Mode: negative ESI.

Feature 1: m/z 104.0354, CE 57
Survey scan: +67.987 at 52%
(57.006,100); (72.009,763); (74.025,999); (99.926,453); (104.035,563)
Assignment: SERINE, NC(CO)C(=O)O; C3H7NO3, [M-H]-. No standard was run. Class: Carboxylic acids and derivatives. Confidence 0.92. Elutes at 8.6 min.
Assigned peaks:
  72.009 C2H2NO2- (loss of CH4O)
  74.025 C2H4NO2- glycinate
  104.035 C3H6NO3- (precursor)
Candidates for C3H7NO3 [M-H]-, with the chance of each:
  SERINE, NC(CO)C(=O)O, p=0.92
  none of these, p=0.08

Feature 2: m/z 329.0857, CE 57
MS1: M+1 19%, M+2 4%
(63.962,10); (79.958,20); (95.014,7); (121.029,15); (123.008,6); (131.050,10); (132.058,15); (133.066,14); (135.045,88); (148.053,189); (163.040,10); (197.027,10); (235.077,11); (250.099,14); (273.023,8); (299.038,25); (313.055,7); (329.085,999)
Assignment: Neutral formula C18H18O4S ([M-H]-); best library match 4,4'-Sulfonylbis[2-(prop-2-en-1-yl)phenol], SMILES C=CCc1cc(S(=O)(=O)c2ccc(O)c(CC=C)c2)ccc1O. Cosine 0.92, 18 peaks. Elutes at 1.1 min.
Assigned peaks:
  95.014 C5H3O2-
  121.029 C7H5O2-
  131.050 C9H7O- (piece *c1ccc(O)c(CC=C)c1)
  133.066 C9H9O- (piece *c1ccc(O)c(CC=C)c1)
  135.045 C8H7O2-
  148.053 C9H8O2-•
  163.040 C9H7O3-
  197.027 C9H9O3S- (piece *S(=O)(=O)c1ccc(O)c(CC=C)c1)
  235.077 C16H11O2- (loss of C2H6O2S)
  273.023 C14H9O4S- (loss of C4H8)
  299.038 C16H11O4S- (loss of C2H6)
  313.055 C17H13O4S- (loss of CH4)
  329.085 C18H17O4S- (precursor)

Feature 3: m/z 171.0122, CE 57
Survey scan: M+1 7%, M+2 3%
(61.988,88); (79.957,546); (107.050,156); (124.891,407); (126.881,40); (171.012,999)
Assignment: Composition C7H7O3S-; not identified further. Class: Benzene and substituted derivatives. Confidence 1.00. Elutes at 2.2 min.
Assigned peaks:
  107.050 C7H7O- (loss of O2S)
  171.012 C7H7O3S- (precursor)

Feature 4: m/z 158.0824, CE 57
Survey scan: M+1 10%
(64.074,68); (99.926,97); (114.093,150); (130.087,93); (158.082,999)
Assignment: Likely formula C7H13NO3 ([M-H]-, ion C7H12NO3-). Confidence 0.98. Elutes at 6.6 min.
Assigned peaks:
  114.093 C6H12NO- (loss of CO2)
  130.087 C6H12NO2- (loss of CO)
  158.082 C7H12NO3- (precursor)
Candidates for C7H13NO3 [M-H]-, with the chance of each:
  3-amino-5-methyl-2-oxohexanoic acid, CC(C)CC(N)C(=O)C(=O)O, p=0.09
  2-formamido-4-methylpentanoic acid, CC(C)CC(NC=O)C(=O)O, p=0.09
  2-formamido-3-methylpentanoic acid, CCC(C)C(NC=O)C(=O)O, p=0.06
  3-amino-4-methyl-2-oxohexanoic acid, CCC(C)C(N)C(=O)C(=O)O, p=0.05
  2-(2-methylbutylamino)-2-oxoacetic acid, CCC(C)CNC(=O)C(=O)O, p=0.05
  none of these, p=0.66

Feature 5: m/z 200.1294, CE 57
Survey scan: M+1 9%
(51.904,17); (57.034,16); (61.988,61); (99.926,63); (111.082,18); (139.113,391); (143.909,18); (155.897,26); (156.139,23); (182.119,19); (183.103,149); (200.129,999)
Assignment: Composition C10H18NO3-; not identified further. Confidence 1.00. Elutes at 1.5 min.
Assigned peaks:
  57.034 C3H5O-
  111.082 C7H11O- (loss of C3H7NO2)
  139.113 C9H15O- (loss of CH3NO2)
  156.139 C9H18NO- (loss of CO2)
  182.119 C10H16NO2- (loss of H2O)
  183.103 C10H15O3- (loss of NH3)
  200.129 C10H18NO3- (precursor)

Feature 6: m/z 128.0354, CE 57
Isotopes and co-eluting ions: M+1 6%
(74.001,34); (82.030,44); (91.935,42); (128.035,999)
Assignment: Composition C5H6NO3-; not identified further. Confidence 1.00. Elutes at 9.2 min.
Assigned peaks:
  82.030 C4H4NO- (loss of CH2O2)
  128.035 C5H6NO3- (precursor)

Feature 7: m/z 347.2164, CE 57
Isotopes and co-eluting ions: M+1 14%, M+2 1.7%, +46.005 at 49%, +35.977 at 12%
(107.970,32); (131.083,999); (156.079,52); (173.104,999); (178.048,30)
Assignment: Composition C12H27N8O4-; not identified further. Class: Carboxylic acids and derivatives. Confidence 1.00. Elutes at 9.4 min.
Assigned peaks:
  131.083 C5H11N2O2-
  156.079 C6H10N3O2-
  173.104 C6H13N4O2-

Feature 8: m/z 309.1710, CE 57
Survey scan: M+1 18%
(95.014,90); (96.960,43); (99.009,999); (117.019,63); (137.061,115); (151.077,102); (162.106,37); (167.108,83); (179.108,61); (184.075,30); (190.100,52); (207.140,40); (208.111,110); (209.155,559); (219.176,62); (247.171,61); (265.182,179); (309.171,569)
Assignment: Composition C17H25O5-; not identified further. Confidence 1.00. Elutes at 1.1 min.
Assigned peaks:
  95.014 C5H3O2-
  99.009 C4H3O3-
  117.019 C4H5O4-
  137.061 C8H9O2-
  151.077 C9H11O2-
  167.108 C10H15O2-
  179.108 C11H15O2-
  208.111 C12H16O3-•
  209.155 C13H21O2-
  219.176 C15H23O- (loss of C2H2O4)
  247.171 C16H23O2- (loss of CH2O3)
  309.171 C17H25O5- (precursor)

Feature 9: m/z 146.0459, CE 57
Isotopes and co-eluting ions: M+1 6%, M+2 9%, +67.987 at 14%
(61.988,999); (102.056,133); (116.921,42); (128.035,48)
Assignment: Composition C5H8NO4-; not identified further. Class: Carboxylic acids and derivatives. Confidence 1.00. Elutes at 8.7 min.
Assigned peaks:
  102.056 C4H8NO2- (loss of CO2)
  128.035 C5H6NO3- (loss of H2O)

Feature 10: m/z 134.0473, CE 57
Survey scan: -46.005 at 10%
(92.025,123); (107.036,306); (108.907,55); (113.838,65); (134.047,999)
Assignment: Composition C5H4N5-; not identified further. Confidence 1.00. Elutes at 4.6 min.
Assigned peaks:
  92.025 C4H2N3- (loss of CH2N2)
  107.036 C4H3N4- (loss of HCN)
  134.047 C5H4N5- (precursor)

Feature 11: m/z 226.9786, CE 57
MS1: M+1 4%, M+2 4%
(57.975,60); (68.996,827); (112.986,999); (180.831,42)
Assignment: Composition C4HF6O4-; not identified further. Confidence 0.95. Elutes at 1.1 min.
Assigned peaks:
  68.996 CF3-
  112.986 C2F3O2-

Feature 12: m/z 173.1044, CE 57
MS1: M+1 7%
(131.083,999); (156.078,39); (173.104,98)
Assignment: Composition C6H13N4O2-; not identified further. Class: Carboxylic acids and derivatives. Confidence 1.00. Elutes at 9.5 min.
Assigned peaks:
  131.083 C5H11N2O2- (loss of CH2N2)
  173.104 C6H13N4O2- (precursor)

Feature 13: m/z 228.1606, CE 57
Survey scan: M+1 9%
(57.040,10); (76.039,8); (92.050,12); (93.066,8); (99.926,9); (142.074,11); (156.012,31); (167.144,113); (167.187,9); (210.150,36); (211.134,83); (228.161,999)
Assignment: Likely formula C12H23NO3 ([M-H]-, ion C12H22NO3-). Class: Fatty Acyls. Confidence 0.98. Elutes at 1.4 min.
Assigned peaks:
  92.050 C6H6N-
  167.144 C11H19O- (loss of CH3NO2)
  210.150 C12H20NO2- (loss of H2O)
  211.134 C12H19O3- (loss of NH3)
  228.161 C12H22NO3- (precursor)
Candidates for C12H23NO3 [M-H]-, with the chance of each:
  12-amino-12-oxododecanoic acid, NC(=O)CCCCCCCCCCC(=O)O (in silico), p=0.17
  none of these, p=0.83

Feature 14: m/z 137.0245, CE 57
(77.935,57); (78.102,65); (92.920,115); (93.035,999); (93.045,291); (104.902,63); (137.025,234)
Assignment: Composition C7H5O3-; not identified further. Confidence 0.99. Elutes at 1.5 min.
Assigned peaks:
  93.035 C6H5O- (loss of CO2)
  137.025 C7H5O3- (precursor)

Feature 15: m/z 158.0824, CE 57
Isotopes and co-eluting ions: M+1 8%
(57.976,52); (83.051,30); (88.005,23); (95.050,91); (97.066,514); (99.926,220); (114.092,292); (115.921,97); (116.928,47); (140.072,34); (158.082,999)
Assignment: Likely formula C7H13NO3 ([M-H]-, ion C7H12NO3-). Class: Fatty Acyls. Confidence 0.99. Elutes at 2.0 min.
Assigned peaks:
  83.051 C5H7O- (loss of C2H5NO2)
  88.005 C2H2NO3- (loss of C5H10)
  95.050 C6H7O- (loss of CH5NO2)
  97.066 C6H9O- (loss of CH3NO2)
  114.092 C6H12NO- (loss of CO2)
  140.072 C7H10NO2- (loss of H2O)
  158.082 C7H12NO3- (precursor)
Candidates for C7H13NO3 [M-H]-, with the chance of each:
  7-amino-7-oxoheptanoic acid, NC(=O)CCCCCC(=O)O, p=0.44
  6-amino-2-methyl-6-oxohexanoic acid, CC(CCCC(N)=O)C(=O)O, p=0.05
  none of these, p=0.51

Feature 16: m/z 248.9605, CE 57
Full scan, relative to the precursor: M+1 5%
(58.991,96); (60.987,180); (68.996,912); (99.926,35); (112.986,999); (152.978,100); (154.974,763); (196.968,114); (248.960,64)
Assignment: Composition C4F6NaO4-; not identified further. Another ion of the same compound would help confirm this. Confidence 0.93. Elutes at 1.3 min.
Assigned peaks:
  68.996 CF3-
  112.986 C2F3O2-
  154.974 C2F4NaO2- (loss of C2F2O2)
  248.960 C4F6NaO4- (precursor)

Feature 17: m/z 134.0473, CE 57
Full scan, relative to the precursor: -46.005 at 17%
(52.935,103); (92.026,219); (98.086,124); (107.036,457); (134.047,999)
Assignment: Composition C5H4N5-; not identified further. Confidence 1.00. Elutes at 4.9 min.
Assigned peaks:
  92.026 C4H2N3- (loss of CH2N2)
  107.036 C4H3N4- (loss of HCN)
  134.047 C5H4N5- (precursor)

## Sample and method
Source given for the study: Eggerthella lenta
Instrument: Thermo Q Exactive HF hybrid Orbitrap
Run details: strain: c; time: 56; time point: TP4; material: Bacterial culture supernatant; sample: R_c_TP4i_1; arg group: R
Study: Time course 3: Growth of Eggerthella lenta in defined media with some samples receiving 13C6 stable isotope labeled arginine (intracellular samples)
